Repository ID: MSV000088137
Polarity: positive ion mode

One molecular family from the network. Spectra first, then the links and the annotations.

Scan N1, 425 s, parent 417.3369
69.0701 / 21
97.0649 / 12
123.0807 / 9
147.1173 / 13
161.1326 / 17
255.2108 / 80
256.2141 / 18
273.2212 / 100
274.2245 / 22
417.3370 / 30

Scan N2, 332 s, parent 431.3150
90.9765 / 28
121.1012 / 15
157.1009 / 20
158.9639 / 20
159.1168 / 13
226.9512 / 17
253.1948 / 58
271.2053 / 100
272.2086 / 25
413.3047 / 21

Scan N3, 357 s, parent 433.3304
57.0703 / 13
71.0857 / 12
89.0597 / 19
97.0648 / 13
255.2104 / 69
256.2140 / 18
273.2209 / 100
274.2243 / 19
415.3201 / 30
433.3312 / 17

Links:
N1 to N3: +15.9935, +O
N2 to N3: +2.0154, +H2

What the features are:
N1: C27H44O3, [M+H]+: Tigogenin or an isomer (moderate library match). CC1CCC2(OC1)OC1CC3C4CCC5CC(O)CCC5(C)C4CCC3(C)C1C2C
N3: Best ion formula, uncertain: C27H45O4+.
N2: Fragments: 271.2053 C19H27O+, 253.1948 C19H25+, 159.1168 C12H15+, 157.1009 C12H13+, 121.1012 C9H13+. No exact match. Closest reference: diosgenin, CC1CCC2(OC1)OC1CC3C4CC=C5CC(O)CCC5(C)C4CCC3(C)C1C2C ([M+H]+ 415.3207), shifted by +15.9949 (+O). (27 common, 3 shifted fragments) That gives C27H42O4 ([M+H]+). Treat the relationship as a lead only.
